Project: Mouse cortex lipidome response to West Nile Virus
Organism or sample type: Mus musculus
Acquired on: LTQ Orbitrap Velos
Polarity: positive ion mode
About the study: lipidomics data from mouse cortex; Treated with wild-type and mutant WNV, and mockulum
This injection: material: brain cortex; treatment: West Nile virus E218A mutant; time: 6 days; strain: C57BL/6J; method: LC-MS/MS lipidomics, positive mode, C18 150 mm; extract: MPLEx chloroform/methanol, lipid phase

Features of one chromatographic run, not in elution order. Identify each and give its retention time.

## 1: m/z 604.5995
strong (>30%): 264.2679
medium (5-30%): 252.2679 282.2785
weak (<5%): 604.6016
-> Fragments are those of a ceramide. Mass fits Cer 18:1;O2/22:0, C40H79NO3, as [M+H-H2O]+. Observed at 61.2 min.
Peak formulas, by exact mass: 252.2679 C17H34N+; 264.2679 C18H34N+; 282.2785 C18H36NO+; 604.6016 C40H78NO2+ precursor

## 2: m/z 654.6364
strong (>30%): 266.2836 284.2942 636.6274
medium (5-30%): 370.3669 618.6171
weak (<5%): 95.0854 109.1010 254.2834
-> C41H84NO4+; most likely C41H83NO4 as [M+H]+. No structure assigned. (p = 1.00). Observed at 62.5 min.
Peak formulas, by exact mass: 95.0854 C7H11+; 266.2836 C18H36N+; 284.2942 C18H38NO+; 370.3669 C23H48NO2+; 618.6171 C41H80NO2+ (loss of 2 H2O); 636.6274 C41H82NO3+ (loss of H2O)

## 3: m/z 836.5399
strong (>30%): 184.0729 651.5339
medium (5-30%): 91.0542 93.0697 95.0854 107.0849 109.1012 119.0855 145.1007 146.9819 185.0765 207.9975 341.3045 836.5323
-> C46H79NO10P+; most likely C46H78NO10P as [M+H]+. No structure assigned. Class: Glycerophospholipids. (p = 0.97). Observed at 65.5 min.
Peak formulas, by exact mass: 91.0542 C7H7+; 93.0697 C7H9+; 95.0854 C7H11+; 107.0849 C8H11+; 109.1012 C8H13+; 119.0855 C9H11+; 145.1007 C11H13+; 184.0729 C5H15NO4P+; 341.3045 C21H41O3+; 836.5323 C46H79NO10P+ precursor

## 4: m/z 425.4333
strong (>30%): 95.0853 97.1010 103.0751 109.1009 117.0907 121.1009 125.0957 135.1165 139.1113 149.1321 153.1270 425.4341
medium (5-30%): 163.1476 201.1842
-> The ion is C28H57O2+. (p = 0.98). Observed at 63.8 min.
Peak formulas, by exact mass: 95.0853 C7H11+; 97.1010 C7H13+; 103.0751 C5H11O2+; 109.1009 C8H13+; 117.0907 C6H13O2+; 121.1009 C9H13+; 125.0957 C8H13O+; 135.1165 C10H15+; 139.1113 C9H15O+; 149.1321 C11H17+; 153.1270 C10H17O+; 163.1476 C12H19+; 201.1842 C12H25O2+; 425.4341 C28H57O2+ precursor

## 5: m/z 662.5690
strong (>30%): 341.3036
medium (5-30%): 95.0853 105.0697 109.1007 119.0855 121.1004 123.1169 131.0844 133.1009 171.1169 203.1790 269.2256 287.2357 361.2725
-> C41H72O5, seen as [M+NH4]+: DG 18:0_20:4. Observed at 61.5 min.
Peak formulas, by exact mass: 95.0853 C7H11+; 105.0697 C8H9+; 109.1007 C8H13+; 119.0855 C9H11+; 121.1004 C9H13+; 123.1169 C9H15+; 131.0844 C10H11+; 133.1009 C10H13+; 171.1169 C13H15+; 203.1790 C15H23+; 269.2256 C20H29+; 287.2357 C20H31O+; 341.3036 C21H41O3+; 361.2725 C23H37O3+

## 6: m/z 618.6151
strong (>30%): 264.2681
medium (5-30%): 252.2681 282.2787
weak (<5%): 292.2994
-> Head-group and chain ions give ceramide: Cer 18:1;O2/23:0, C41H81NO3, [M+H-H2O]+. Double-bond positions are not determined. Observed at 64.9 min.
Peak formulas, by exact mass: 252.2681 C17H34N+; 264.2681 C18H34N+; 282.2787 C18H36NO+

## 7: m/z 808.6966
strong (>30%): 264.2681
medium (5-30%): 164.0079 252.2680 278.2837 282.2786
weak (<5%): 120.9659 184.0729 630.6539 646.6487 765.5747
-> C49H94NO7+; most likely C49H95NO8 as [M+H-H2O]+. No structure assigned. (p = 0.97). Observed at 64.4 min.
Peak formulas, by exact mass: 252.2680 C17H34N+; 264.2681 C18H34N+; 278.2837 C19H36N+; 282.2786 C18H36NO+; 630.6539 C43H84NO+ (loss of C6H10O6)

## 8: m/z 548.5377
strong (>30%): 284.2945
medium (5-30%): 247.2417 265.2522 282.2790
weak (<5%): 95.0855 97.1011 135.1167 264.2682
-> The ion is C36H70NO2+. (p = 1.00). Observed at 64.6 min.
Peak formulas, by exact mass: 247.2417 C18H31+; 264.2682 C18H34N+; 265.2522 C18H33O+; 282.2790 C18H36NO+; 284.2945 C18H38NO+

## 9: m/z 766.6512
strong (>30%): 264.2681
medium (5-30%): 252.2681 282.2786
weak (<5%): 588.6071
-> C46H88NO7+; most likely C46H89NO8 as [M+H-H2O]+. No structure assigned. (p = 0.99). Observed at 61.1 min.
Peak formulas, by exact mass: 252.2681 C17H34N+; 264.2681 C18H34N+; 282.2786 C18H36NO+

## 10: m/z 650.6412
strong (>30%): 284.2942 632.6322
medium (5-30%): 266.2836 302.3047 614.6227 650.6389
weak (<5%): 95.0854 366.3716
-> C42H84NO3+; most likely C42H83NO3 as [M+H]+. No structure assigned. (p = 1.00). Observed at 62.0 min.
Peak formulas, by exact mass: 266.2836 C18H36N+; 284.2942 C18H38NO+; 302.3047 C18H40NO2+; 614.6227 C42H80NO+ (loss of 2 H2O); 632.6322 C42H82NO2+ (loss of H2O); 650.6389 C42H84NO3+ precursor

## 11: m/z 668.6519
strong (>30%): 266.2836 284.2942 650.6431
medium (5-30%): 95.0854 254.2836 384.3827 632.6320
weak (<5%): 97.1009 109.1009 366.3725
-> C42H86NO4+; most likely C42H85NO4 as [M+H]+. No structure assigned. Class: Sphingolipids. (p = 1.00). Observed at 63.5 min.
Peak formulas, by exact mass: 95.0854 C7H11+; 97.1009 C7H13+; 109.1009 C8H13+; 254.2836 C17H36N+; 266.2836 C18H36N+; 284.2942 C18H38NO+; 384.3827 C24H50NO2+; 632.6320 C42H82NO2+ (loss of 2 H2O); 650.6431 C42H84NO3+ (loss of H2O)

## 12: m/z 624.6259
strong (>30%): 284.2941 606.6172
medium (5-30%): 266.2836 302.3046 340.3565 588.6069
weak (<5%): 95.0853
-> C40H82NO3+; most likely C40H81NO3 as [M+H]+. No structure assigned. (p = 1.00). Observed at 62.0 min.
Peak formulas, by exact mass: 266.2836 C18H36N+; 284.2941 C18H38NO+; 302.3046 C18H40NO2+; 340.3565 C22H46NO+; 588.6069 C40H78NO+ (loss of 2 H2O); 606.6172 C40H80NO2+ (loss of H2O)

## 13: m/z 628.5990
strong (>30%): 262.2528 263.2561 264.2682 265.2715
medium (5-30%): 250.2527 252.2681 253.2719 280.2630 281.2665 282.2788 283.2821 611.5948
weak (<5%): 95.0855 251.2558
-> Cer 42:3;O2, C42H79NO3, [M+H-H2O]+; ceramide by its class-specific fragments. Observed at 62.2 min.
Peak formulas, by exact mass: 95.0855 C7H11+; 250.2527 C17H32N+; 252.2681 C17H34N+; 262.2528 C18H32N+; 264.2682 C18H34N+; 280.2630 C18H34NO+; 282.2788 C18H36NO+

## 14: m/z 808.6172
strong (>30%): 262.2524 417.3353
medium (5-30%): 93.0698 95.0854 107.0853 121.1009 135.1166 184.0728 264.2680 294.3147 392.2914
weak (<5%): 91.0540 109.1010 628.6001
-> The ion is C47H87NO7P+. (p = 0.98). Observed at 61.7 min.
Peak formulas, by exact mass: 93.0698 C7H9+; 95.0854 C7H11+; 107.0853 C8H11+; 109.1010 C8H13+; 121.1009 C9H13+; 135.1166 C10H15+; 184.0728 C5H15NO4P+; 262.2524 C18H32N+; 264.2680 C18H34N+; 294.3147 C20H40N+; 392.2914 C20H43NO4P+; 417.3353 C27H45O3+

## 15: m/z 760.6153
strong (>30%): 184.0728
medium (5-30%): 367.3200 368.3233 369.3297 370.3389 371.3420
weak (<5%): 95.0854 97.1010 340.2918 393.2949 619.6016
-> [M+H]+ of PC O-35:1, C43H86NO7P (rule-based lipid annotation). Sum composition; the individual chains are not resolved. Observed at 62.7 min.
Peak formulas, by exact mass: 184.0728 C5H15NO4P+; 367.3200 C23H43O3+; 619.6016 C41H79O3+ (loss of C2H8NO4P)

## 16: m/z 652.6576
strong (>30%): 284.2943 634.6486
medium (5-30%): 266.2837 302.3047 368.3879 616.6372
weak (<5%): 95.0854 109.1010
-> [M+H]+ of Cer 42:0;O2, C42H85NO3; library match, given at the level the spectrum supports. Observed at 64.1 min.
Peak formulas, by exact mass: 95.0854 C7H11+; 109.1010 C8H13+; 266.2837 C18H36N+; 284.2943 C18H38NO+; 302.3047 C18H40NO2+; 368.3879 C24H50NO+; 616.6372 C42H82NO+ (loss of 2 H2O); 634.6486 C42H84NO2+ (loss of H2O)

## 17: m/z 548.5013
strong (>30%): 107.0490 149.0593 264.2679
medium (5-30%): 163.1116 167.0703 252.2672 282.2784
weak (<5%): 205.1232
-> [M+H]+ of Cer 18:1;O2/17:2, C35H65NO3 (rule-based lipid annotation). Observed at 61.9 min.
Peak formulas, by exact mass: 107.0490 C7H7O+; 149.0593 C9H9O2+; 163.1116 C11H15O+; 167.0703 C9H11O3+; 252.2672 C17H34N+; 264.2679 C18H34N+; 282.2784 C18H36NO+

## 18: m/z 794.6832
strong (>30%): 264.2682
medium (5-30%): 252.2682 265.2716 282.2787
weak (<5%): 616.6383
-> C48H92NO7+; most likely C48H93NO8 as [M+H-H2O]+. No structure assigned. (p = 0.99). Observed at 63.3 min.
Peak formulas, by exact mass: 252.2682 C17H34N+; 264.2682 C18H34N+; 282.2787 C18H36NO+

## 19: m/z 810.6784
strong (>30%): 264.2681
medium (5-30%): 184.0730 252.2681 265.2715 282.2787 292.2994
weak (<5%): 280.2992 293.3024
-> Fragments are those of a hexosylceramide. Mass fits HexCer 18:1;O2/24:1, C48H91NO8, as [M+H]+. Observed at 62.7 min.
Peak formulas, by exact mass: 252.2681 C17H34N+; 264.2681 C18H34N+; 280.2992 C19H38N+; 282.2787 C18H36NO+; 292.2994 C20H38N+

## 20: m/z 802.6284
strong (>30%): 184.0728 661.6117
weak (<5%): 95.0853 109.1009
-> The ion is C45H89NO8P+. Class: Glycerophospholipids. (p = 0.99). Observed at 63.5 min.
Peak formulas, by exact mass: 184.0728 C5H15NO4P+; 661.6117 C43H81O4+ (loss of C2H8NO4P)

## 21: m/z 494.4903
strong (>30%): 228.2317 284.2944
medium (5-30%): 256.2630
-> The ion is C32H64NO2+. (p = 0.99). Observed at 62.2 min.
Peak formulas, by exact mass: 228.2317 C14H30NO+; 256.2630 C16H34NO+; 284.2944 C18H38NO+
Candidates for C32H63NO2 [M+H]+, with the chance of each: CCCCCCCCCCCCCCCCCC(=O)NC(=O)CCCCCCCCCCCCC (in silico), p=0.07; CCCCCCCCCCCCCC=CC(O)C(C)NC(=O)CCCCCCCCCCCCC (in silico), p=0.06; other, p=0.87

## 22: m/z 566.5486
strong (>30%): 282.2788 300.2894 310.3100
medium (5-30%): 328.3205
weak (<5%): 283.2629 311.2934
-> C36H72NO3+; most likely C36H71NO3 as [M+H]+. No structure assigned. (p = 0.99). Observed at 61.6 min.
Peak formulas, by exact mass: 282.2788 C18H36NO+; 300.2894 C18H38NO2+; 310.3100 C20H40NO+; 328.3205 C20H42NO2+
Candidates for C36H71NO3 [M+H]+, with the chance of each: N-hexadecanoyl-N-(2-hydroxyethyl)octadecanamide, CCCCCCCCCCCCCCCCCC(=O)N(CCO)C(=O)CCCCCCCCCCCCCCC, p=0.06; CCCCCCCCCCCCCCCCCC(=O)NCCOC(=O)CCCCCCCCCCCCCCC (in silico), p=0.03; CCCCCCCCCCCCCCCCCC(=O)OCCNC(=O)CCCCCCCCCCCCCCC (in silico), p=0.03; other, p=0.88

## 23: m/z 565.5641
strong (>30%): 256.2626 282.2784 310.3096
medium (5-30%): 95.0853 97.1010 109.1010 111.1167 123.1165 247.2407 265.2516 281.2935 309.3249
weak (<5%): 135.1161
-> C36H73N2O2+; most likely C36H72N2O2 as [M+H]+. No structure assigned. (p = 0.99). Observed at 62.5 min.
Peak formulas, by exact mass: 95.0853 C7H11+; 97.1010 C7H13+; 109.1010 C8H13+; 111.1167 C8H15+; 123.1165 C9H15+; 247.2407 C18H31+; 256.2626 C16H34NO+; 265.2516 C18H33O+; 281.2935 C18H37N2+; 282.2784 C18H36NO+; 309.3249 C20H41N2+; 310.3096 C20H40NO+
Candidates for C36H72N2O2 [M+H]+, with the chance of each: CCCCCCCCCCCCCCCCCC(=O)NC(C)NC(=O)CCCCCCCCCCCCCCC (in silico), p=0.17; N-[1-(hexadecanoylamino)butyl]hexadecanamide, CCCCCCCCCCCCCCCC(=O)NC(CCC)NC(=O)CCCCCCCCCCCCCCC, p=0.05; other, p=0.78

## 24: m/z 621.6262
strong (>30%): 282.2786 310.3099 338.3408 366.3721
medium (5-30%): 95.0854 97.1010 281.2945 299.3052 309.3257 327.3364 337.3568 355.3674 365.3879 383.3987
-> C40H81N2O2+; most likely C40H80N2O2 as [M+H]+. No structure assigned. (p = 0.97). Observed at 65.0 min.
Peak formulas, by exact mass: 95.0854 C7H11+; 97.1010 C7H13+; 281.2945 C18H37N2+; 282.2786 C18H36NO+; 299.3052 C18H39N2O+; 309.3257 C20H41N2+; 310.3099 C20H40NO+; 327.3364 C20H43N2O+; 337.3568 C22H45N2+; 338.3408 C22H44NO+; 355.3674 C22H47N2O+; 365.3879 C24H49N2+; 366.3721 C24H48NO+; 383.3987 C24H51N2O+
Candidates for C40H80N2O2 [M+H]+, with the chance of each: CCCCCCCCCCCCCCCCCCCC(=O)NCCNC(=O)CCCCCCCCCCCCCCCCC (in silico), p=0.21; other, p=0.79

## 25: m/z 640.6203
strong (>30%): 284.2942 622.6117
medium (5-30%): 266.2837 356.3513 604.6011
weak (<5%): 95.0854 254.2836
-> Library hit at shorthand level: Cer 40:0;O3 | C40H81NO4 | [M+H]+. Only the total of carbons and double bonds is known. Observed at 61.3 min.
Peak formulas, by exact mass: 95.0854 C7H11+; 254.2836 C17H36N+; 266.2837 C18H36N+; 284.2942 C18H38NO+; 356.3513 C22H46NO2+; 604.6011 C40H78NO2+ (loss of 2 H2O); 622.6117 C40H80NO3+ (loss of H2O)

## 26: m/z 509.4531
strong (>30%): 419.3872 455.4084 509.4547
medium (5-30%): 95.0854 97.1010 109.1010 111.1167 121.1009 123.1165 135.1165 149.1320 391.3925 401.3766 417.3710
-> The ion is C32H61O4+. (p = 0.92). Observed at 62.1 min.
Peak formulas, by exact mass: 95.0854 C7H11+; 97.1010 C7H13+; 109.1010 C8H13+; 111.1167 C8H15+; 121.1009 C9H13+; 123.1165 C9H15+; 135.1165 C10H15+; 149.1320 C11H17+; 391.3925 C27H51O+ (loss of C5H10O3); 419.3872 C28H51O2+ (loss of C4H10O2); 455.4084 C28H55O4+ (loss of C4H6); 509.4547 C32H61O4+ precursor

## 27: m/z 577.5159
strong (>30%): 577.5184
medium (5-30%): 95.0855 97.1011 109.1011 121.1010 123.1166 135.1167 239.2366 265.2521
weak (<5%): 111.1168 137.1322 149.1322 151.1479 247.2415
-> The ion is C37H69O4+. Class: Glycerolipids. (p = 1.00). Observed at 61.1 min.
Peak formulas, by exact mass: 95.0855 C7H11+; 97.1011 C7H13+; 109.1011 C8H13+; 111.1168 C8H15+; 121.1010 C9H13+; 123.1166 C9H15+; 135.1167 C10H15+; 137.1322 C10H17+; 149.1322 C11H17+; 151.1479 C11H19+; 239.2366 C16H31O+; 247.2415 C18H31+; 265.2521 C18H33O+; 577.5184 C37H69O4+ precursor

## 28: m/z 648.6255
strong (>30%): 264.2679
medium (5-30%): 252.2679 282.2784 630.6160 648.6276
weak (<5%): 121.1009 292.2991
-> Fragments are those of a ceramide. Mass fits Cer 18:1;O2/24:1, C42H81NO3, as [M+H]+. Observed at 62.7 min.
Peak formulas, by exact mass: 252.2679 C17H34N+; 264.2679 C18H34N+; 282.2784 C18H36NO+; 292.2991 C20H38N+; 630.6160 C42H80NO2+ (loss of H2O); 648.6276 C42H82NO3+ precursor
